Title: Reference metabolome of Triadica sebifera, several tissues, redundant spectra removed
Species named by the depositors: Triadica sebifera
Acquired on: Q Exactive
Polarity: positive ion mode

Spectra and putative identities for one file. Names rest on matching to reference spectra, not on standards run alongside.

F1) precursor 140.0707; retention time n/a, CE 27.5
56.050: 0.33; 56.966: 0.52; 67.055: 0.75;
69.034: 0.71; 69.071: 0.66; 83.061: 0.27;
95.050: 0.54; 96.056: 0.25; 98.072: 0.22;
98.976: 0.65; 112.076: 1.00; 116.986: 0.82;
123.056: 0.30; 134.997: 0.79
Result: Ion formula C7H10NO2+; adduct and structure open.
Peak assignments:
56.050 = C3H6N+
67.055 = C5H7+
69.034 = C4H5O+
69.071 = C5H9+
95.050 = C6H7O+
112.076 = C6H10NO+

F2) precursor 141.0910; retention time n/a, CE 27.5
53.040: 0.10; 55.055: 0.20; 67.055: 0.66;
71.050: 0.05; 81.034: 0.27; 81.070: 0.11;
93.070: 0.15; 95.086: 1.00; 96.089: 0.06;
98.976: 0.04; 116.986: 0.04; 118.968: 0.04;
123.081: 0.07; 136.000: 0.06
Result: Ion formula C8H13O2+; adduct and structure open.
Peak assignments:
53.040 = C4H5+
55.055 = C4H7+
67.055 = C5H7+
71.050 = C4H7O+
81.034 = C5H5O+
81.070 = C6H9+
93.070 = C7H9+
95.086 = C7H11+
123.081 = C8H11O+

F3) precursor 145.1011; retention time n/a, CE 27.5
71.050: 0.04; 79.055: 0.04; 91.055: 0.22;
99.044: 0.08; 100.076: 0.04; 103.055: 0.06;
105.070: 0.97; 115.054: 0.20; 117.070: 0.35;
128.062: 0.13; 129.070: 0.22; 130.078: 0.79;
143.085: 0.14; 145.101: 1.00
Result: Ion formula C11H13+; adduct and structure open.
Peak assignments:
91.055 = C7H7+
103.055 = C8H7+
105.070 = C8H9+
115.054 = C9H7+
117.070 = C9H9+
129.070 = C10H9+
130.078 = C10H10+•
145.101 = C11H13+ (precursor)

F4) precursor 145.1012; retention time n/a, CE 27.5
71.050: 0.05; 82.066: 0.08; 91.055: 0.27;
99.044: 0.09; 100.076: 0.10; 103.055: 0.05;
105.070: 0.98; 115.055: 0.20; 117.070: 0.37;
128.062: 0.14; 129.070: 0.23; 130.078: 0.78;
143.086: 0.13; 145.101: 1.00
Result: Ion formula C11H13+; adduct and structure open.
Peak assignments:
91.055 = C7H7+
103.055 = C8H7+
105.070 = C8H9+
115.055 = C9H7+
117.070 = C9H9+
129.070 = C10H9+
130.078 = C10H10+•
145.101 = C11H13+ (precursor)

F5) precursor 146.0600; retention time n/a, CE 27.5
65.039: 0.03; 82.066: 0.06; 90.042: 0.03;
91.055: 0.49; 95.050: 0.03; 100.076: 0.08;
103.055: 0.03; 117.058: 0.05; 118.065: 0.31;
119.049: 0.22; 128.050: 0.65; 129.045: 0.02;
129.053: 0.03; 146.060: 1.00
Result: Ion formula C9H8NO+; adduct and structure open.
Peak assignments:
65.039 = C5H5+
91.055 = C7H7+
103.055 = C8H7+
118.065 = C8H8N+
119.049 = C8H7O+
128.050 = C9H6N+
146.060 = C9H8NO+ (precursor)

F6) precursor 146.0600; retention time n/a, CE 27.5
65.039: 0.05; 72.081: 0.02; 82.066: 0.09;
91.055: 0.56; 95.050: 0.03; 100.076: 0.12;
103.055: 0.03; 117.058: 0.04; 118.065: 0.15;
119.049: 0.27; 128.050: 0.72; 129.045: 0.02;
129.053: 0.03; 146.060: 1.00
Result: Ion formula C9H8NO+; adduct and structure open.
Peak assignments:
65.039 = C5H5+
91.055 = C7H7+
103.055 = C8H7+
118.065 = C8H8N+
119.049 = C8H7O+
128.050 = C9H6N+
146.060 = C9H8NO+ (precursor)

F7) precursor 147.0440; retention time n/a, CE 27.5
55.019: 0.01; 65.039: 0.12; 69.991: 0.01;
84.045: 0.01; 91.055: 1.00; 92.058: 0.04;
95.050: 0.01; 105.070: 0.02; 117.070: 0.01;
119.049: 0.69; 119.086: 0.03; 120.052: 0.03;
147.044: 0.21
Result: Ion formula C9H7O2+; adduct and structure open.
Peak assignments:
65.039 = C5H5+
91.055 = C7H7+
119.049 = C8H7O+
147.044 = C9H7O2+ (precursor)

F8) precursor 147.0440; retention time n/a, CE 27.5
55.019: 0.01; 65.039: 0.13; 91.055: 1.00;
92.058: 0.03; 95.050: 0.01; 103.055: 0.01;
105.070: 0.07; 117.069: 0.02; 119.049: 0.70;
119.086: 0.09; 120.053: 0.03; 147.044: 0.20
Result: Ion formula C9H7O2+; adduct and structure open.
Peak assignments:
65.039 = C5H5+
91.055 = C7H7+
119.049 = C8H7O+
147.044 = C9H7O2+ (precursor)

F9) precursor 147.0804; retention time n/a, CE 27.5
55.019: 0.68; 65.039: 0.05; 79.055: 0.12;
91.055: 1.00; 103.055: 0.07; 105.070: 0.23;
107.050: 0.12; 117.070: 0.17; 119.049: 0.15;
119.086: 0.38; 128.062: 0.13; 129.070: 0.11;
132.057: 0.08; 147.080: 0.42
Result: Ion formula C10H11O+; adduct and structure open.
Peak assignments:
55.019 = C3H3O+
65.039 = C5H5+
79.055 = C6H7+
91.055 = C7H7+
103.055 = C8H7+
105.070 = C8H9+
107.050 = C7H7O+
117.070 = C9H9+
119.049 = C8H7O+
119.086 = C9H11+
128.062 = C10H8+•
129.070 = C10H9+
147.080 = C10H11O+ (precursor)

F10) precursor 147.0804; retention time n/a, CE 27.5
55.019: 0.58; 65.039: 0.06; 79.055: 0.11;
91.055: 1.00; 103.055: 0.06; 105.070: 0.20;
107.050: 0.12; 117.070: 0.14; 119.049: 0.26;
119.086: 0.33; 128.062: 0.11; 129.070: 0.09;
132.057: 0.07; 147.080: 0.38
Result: Ion formula C10H11O+; adduct and structure open.
Peak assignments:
55.019 = C3H3O+
65.039 = C5H5+
79.055 = C6H7+
91.055 = C7H7+
103.055 = C8H7+
105.070 = C8H9+
107.050 = C7H7O+
117.070 = C9H9+
119.049 = C8H7O+
119.086 = C9H11+
128.062 = C10H8+•
129.070 = C10H9+
147.080 = C10H11O+ (precursor)

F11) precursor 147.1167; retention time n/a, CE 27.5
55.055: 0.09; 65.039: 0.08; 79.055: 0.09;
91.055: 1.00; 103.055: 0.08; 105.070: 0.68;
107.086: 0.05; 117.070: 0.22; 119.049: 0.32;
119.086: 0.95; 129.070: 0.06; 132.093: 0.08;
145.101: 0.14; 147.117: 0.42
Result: Ion formula C11H15+; adduct and structure open.
Peak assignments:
55.055 = C4H7+
65.039 = C5H5+
79.055 = C6H7+
91.055 = C7H7+
103.055 = C8H7+
105.070 = C8H9+
107.086 = C8H11+
117.070 = C9H9+
119.086 = C9H11+
147.117 = C11H15+ (precursor)

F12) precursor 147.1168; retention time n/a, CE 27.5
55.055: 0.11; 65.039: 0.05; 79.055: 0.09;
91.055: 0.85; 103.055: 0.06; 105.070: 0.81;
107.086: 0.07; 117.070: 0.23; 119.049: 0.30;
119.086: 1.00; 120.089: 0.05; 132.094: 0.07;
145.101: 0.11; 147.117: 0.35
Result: Ion formula C11H15+; adduct and structure open.
Peak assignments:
55.055 = C4H7+
65.039 = C5H5+
79.055 = C6H7+
91.055 = C7H7+
103.055 = C8H7+
105.070 = C8H9+
107.086 = C8H11+
117.070 = C9H9+
119.086 = C9H11+
147.117 = C11H15+ (precursor)

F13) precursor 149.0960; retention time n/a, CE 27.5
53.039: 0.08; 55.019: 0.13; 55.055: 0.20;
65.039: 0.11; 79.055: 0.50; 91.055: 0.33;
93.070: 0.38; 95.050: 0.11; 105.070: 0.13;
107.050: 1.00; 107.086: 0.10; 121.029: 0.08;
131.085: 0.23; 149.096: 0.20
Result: Ion formula C10H13O+; adduct and structure open.
Peak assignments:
53.039 = C4H5+
55.019 = C3H3O+
55.055 = C4H7+
65.039 = C5H5+
79.055 = C6H7+
91.055 = C7H7+
93.070 = C7H9+
95.050 = C6H7O+
105.070 = C8H9+
107.050 = C7H7O+
107.086 = C8H11+
131.085 = C10H11+
149.096 = C10H13O+ (precursor)

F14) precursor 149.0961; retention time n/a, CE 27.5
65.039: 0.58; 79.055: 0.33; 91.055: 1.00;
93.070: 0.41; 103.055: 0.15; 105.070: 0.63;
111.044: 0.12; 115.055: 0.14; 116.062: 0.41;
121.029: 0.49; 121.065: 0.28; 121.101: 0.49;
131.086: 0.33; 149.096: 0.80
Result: Ion formula C10H13O+; adduct and structure open.
Peak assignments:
65.039 = C5H5+
79.055 = C6H7+
91.055 = C7H7+
93.070 = C7H9+
103.055 = C8H7+
105.070 = C8H9+
115.055 = C9H7+
116.062 = C9H8+•
121.065 = C8H9O+
121.101 = C9H13+
131.086 = C10H11+
149.096 = C10H13O+ (precursor)

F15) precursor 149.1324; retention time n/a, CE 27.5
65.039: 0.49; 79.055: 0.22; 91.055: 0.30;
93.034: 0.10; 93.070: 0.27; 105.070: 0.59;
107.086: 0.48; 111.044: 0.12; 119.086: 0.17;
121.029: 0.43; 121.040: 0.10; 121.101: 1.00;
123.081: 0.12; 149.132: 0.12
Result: Ion formula C11H17+; adduct and structure open.
Peak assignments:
65.039 = C5H5+
79.055 = C6H7+
91.055 = C7H7+
93.070 = C7H9+
105.070 = C8H9+
107.086 = C8H11+
119.086 = C9H11+
121.101 = C9H13+
149.132 = C11H17+ (precursor)

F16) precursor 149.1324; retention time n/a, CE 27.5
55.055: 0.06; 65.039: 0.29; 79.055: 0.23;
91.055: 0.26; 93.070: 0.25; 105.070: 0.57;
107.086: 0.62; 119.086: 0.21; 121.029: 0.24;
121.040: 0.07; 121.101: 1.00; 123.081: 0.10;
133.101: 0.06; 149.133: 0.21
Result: Ion formula C11H17+; adduct and structure open.
Peak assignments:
55.055 = C4H7+
65.039 = C5H5+
79.055 = C6H7+
91.055 = C7H7+
93.070 = C7H9+
105.070 = C8H9+
107.086 = C8H11+
119.086 = C9H11+
121.101 = C9H13+
133.101 = C10H13+
149.133 = C11H17+ (precursor)

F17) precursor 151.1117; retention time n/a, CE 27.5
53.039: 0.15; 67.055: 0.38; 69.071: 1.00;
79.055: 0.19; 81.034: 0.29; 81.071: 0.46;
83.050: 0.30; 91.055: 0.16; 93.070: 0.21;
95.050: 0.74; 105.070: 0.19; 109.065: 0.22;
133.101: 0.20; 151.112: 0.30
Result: Ion formula C10H15O+; adduct and structure open.
Peak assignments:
53.039 = C4H5+
67.055 = C5H7+
69.071 = C5H9+
79.055 = C6H7+
81.034 = C5H5O+
81.071 = C6H9+
83.050 = C5H7O+
91.055 = C7H7+
93.070 = C7H9+
95.050 = C6H7O+
105.070 = C8H9+
109.065 = C7H9O+
133.101 = C10H13+
151.112 = C10H15O+ (precursor)

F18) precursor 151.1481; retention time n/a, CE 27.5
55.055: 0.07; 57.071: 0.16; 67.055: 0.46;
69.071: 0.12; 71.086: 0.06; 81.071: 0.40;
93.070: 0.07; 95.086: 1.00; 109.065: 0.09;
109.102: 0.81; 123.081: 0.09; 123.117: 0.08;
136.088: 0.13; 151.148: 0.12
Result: Ion formula C11H19+; adduct and structure open.
Peak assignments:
55.055 = C4H7+
57.071 = C4H9+
67.055 = C5H7+
69.071 = C5H9+
71.086 = C5H11+
81.071 = C6H9+
93.070 = C7H9+
95.086 = C7H11+
109.102 = C8H13+
123.117 = C9H15+
151.148 = C11H19+ (precursor)

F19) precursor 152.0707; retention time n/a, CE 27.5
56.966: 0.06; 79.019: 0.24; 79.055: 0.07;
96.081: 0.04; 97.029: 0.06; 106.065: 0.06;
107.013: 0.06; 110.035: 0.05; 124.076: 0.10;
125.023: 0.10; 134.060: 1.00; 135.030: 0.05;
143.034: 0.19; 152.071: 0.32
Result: Ion formula C8H10NO2+; adduct and structure open.
Peak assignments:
79.019 = C5H3O+
79.055 = C6H7+
96.081 = C6H10N+
97.029 = C5H5O2+
106.065 = C7H8N+
124.076 = C7H10NO+
134.060 = C8H8NO+
152.071 = C8H10NO2+ (precursor)
Candidates, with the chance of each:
pyridoxine, Cc1ncc(CO)c(CO)c1O as [M+H-H2O]+: 26%
2-Amino-3-methylbenzoic acid, Cc1cccc(C(=O)O)c1N as [M+H]+: 9%
4-Aminophenylacetic acid, Nc1ccc(CC(=O)O)cc1 as [M+H]+: 3%
other: 62%

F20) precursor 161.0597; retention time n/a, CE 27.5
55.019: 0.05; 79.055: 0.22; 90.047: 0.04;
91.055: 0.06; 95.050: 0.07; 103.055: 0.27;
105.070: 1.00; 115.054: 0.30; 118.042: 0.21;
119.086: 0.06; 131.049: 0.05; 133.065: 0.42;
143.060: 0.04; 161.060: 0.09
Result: Ion formula C10H9O2+; adduct and structure open.
Peak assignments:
55.019 = C3H3O+
79.055 = C6H7+
91.055 = C7H7+
95.050 = C6H7O+
103.055 = C8H7+
105.070 = C8H9+
115.054 = C9H7+
118.042 = C8H6O+•
131.049 = C9H7O+
133.065 = C9H9O+
161.060 = C10H9O2+ (precursor)
Candidates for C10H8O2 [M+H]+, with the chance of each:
Viburtinal, Cc1cocc2c(C=O)ccc1-2: 9%
3-methyl-1-benzofuran-7-carbaldehyde, Cc1coc2c(C=O)cccc12: 4%
other: 87%

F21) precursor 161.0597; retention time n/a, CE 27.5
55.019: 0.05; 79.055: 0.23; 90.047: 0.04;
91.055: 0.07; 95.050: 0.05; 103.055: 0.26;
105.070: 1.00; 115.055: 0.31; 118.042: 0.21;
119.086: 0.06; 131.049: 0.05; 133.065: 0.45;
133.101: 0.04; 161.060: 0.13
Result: Ion formula C10H9O2+; adduct and structure open.
Peak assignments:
55.019 = C3H3O+
79.055 = C6H7+
91.055 = C7H7+
95.050 = C6H7O+
103.055 = C8H7+
105.070 = C8H9+
115.055 = C9H7+
118.042 = C8H6O+•
131.049 = C9H7O+
133.065 = C9H9O+
161.060 = C10H9O2+ (precursor)
Candidates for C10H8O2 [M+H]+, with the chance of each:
Viburtinal, Cc1cocc2c(C=O)ccc1-2: 9%
3-methyl-1-benzofuran-7-carbaldehyde, Cc1coc2c(C=O)cccc12: 4%
other: 87%

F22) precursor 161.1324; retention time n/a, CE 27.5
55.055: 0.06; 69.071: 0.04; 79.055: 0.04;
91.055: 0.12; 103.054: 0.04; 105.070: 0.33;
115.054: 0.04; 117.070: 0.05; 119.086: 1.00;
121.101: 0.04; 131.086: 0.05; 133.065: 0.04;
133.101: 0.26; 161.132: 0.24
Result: Ion formula C12H17+; adduct and structure open.
Peak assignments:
55.055 = C4H7+
69.071 = C5H9+
79.055 = C6H7+
91.055 = C7H7+
103.054 = C8H7+
105.070 = C8H9+
117.070 = C9H9+
119.086 = C9H11+
131.086 = C10H11+
133.101 = C10H13+
161.132 = C12H17+ (precursor)

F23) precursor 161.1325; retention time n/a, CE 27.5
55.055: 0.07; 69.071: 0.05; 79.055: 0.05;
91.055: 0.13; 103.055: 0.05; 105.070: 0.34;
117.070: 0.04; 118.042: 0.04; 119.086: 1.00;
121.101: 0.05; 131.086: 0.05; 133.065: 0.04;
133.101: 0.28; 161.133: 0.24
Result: Ion formula C12H17+; adduct and structure open.
Peak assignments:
55.055 = C4H7+
69.071 = C5H9+
79.055 = C6H7+
91.055 = C7H7+
103.055 = C8H7+
105.070 = C8H9+
117.070 = C9H9+
119.086 = C9H11+
121.101 = C9H13+
131.086 = C10H11+
133.101 = C10H13+
161.133 = C12H17+ (precursor)

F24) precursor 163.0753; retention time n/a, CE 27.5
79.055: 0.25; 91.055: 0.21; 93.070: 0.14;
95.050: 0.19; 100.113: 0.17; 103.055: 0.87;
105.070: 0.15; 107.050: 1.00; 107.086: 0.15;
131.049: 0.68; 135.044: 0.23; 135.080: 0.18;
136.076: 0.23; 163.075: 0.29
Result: Ion formula C10H11O2+; adduct and structure open.
Peak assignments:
79.055 = C6H7+
91.055 = C7H7+
93.070 = C7H9+
95.050 = C6H7O+
103.055 = C8H7+
105.070 = C8H9+
107.050 = C7H7O+
107.086 = C8H11+
131.049 = C9H7O+
135.044 = C8H7O2+
135.080 = C9H11O+
163.075 = C10H11O2+ (precursor)

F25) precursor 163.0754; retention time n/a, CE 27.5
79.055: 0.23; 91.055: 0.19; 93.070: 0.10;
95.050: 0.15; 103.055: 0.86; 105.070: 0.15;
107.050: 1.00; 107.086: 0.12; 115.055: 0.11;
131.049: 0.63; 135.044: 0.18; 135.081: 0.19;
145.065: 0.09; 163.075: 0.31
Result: Ion formula C10H11O2+; adduct and structure open.
Peak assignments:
79.055 = C6H7+
91.055 = C7H7+
93.070 = C7H9+
95.050 = C6H7O+
103.055 = C8H7+
105.070 = C8H9+
107.050 = C7H7O+
107.086 = C8H11+
115.055 = C9H7+
131.049 = C9H7O+
135.044 = C8H7O2+
135.081 = C9H11O+
145.065 = C10H9O+
163.075 = C10H11O2+ (precursor)

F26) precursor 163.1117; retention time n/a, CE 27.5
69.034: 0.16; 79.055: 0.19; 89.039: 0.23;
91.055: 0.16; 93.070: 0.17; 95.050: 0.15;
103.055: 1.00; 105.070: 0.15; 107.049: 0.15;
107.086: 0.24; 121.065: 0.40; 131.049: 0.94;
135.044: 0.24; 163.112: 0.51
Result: Ion formula C11H15O+; adduct and structure open.
Peak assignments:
69.034 = C4H5O+
79.055 = C6H7+
89.039 = C7H5+
91.055 = C7H7+
93.070 = C7H9+
95.050 = C6H7O+
103.055 = C8H7+
105.070 = C8H9+
107.049 = C7H7O+
107.086 = C8H11+
121.065 = C8H9O+
163.112 = C11H15O+ (precursor)
Candidates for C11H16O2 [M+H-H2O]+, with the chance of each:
Dihydroactinidiolide, CC1(C)CCCC2(C)OC(=O)C=C12: 4%
3-hydroxy-3,7-dimethyl-2,3a,4,7a-tetrahydro-1H-inden-5-one, CC1=CC(=O)CC2C1CCC2(C)O: 4%
CCC(O)C=CC=CC=CC(C)=O (in silico): 3%
other: 89%

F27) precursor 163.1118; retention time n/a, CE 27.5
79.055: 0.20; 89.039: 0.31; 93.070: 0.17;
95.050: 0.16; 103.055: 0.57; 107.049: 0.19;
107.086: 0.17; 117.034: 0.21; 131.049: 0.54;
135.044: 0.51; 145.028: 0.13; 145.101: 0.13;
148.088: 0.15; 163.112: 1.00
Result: Ion formula C11H15O+; adduct and structure open.
Peak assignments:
79.055 = C6H7+
89.039 = C7H5+
93.070 = C7H9+
95.050 = C6H7O+
103.055 = C8H7+
107.049 = C7H7O+
107.086 = C8H11+
145.101 = C11H13+
148.088 = C10H12O+•
163.112 = C11H15O+ (precursor)

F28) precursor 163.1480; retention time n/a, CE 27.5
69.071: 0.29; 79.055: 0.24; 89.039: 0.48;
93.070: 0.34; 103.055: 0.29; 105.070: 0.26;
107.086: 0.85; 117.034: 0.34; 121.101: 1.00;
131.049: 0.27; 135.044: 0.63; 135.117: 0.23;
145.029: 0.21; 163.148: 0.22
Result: Ion formula C12H19+; adduct and structure open.
Peak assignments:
69.071 = C5H9+
79.055 = C6H7+
93.070 = C7H9+
105.070 = C8H9+
107.086 = C8H11+
121.101 = C9H13+
135.117 = C10H15+
163.148 = C12H19+ (precursor)

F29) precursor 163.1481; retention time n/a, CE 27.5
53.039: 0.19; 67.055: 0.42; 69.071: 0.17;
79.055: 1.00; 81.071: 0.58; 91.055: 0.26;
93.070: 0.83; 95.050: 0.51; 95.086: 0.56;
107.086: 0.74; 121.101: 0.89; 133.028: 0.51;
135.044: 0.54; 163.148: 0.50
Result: Ion formula C12H19+; adduct and structure open.
Peak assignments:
53.039 = C4H5+
67.055 = C5H7+
69.071 = C5H9+
79.055 = C6H7+
81.071 = C6H9+
91.055 = C7H7+
93.070 = C7H9+
95.086 = C7H11+
107.086 = C8H11+
121.101 = C9H13+
163.148 = C12H19+ (precursor)

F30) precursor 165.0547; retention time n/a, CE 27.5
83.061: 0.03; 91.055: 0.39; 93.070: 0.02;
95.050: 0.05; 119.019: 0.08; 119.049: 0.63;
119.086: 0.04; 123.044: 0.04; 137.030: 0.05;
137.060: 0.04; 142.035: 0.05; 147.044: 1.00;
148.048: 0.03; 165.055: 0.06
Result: [M+H]+ of C9H8O3. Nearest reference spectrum p-coumaric acid, OC(=O)C=Cc1ccc(O)cc1; the fit is partial, so an isomer is as likely. Ambiguous: 3-hydroxycinnamic acid (O=C(O)C=Cc1cccc(O)c1) fits too.
Peak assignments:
91.055 = C7H7+
95.050 = C6H7O+
119.049 = C8H7O+
123.044 = C7H7O2+
147.044 = C9H7O2+
165.055 = C9H9O3+ (precursor)
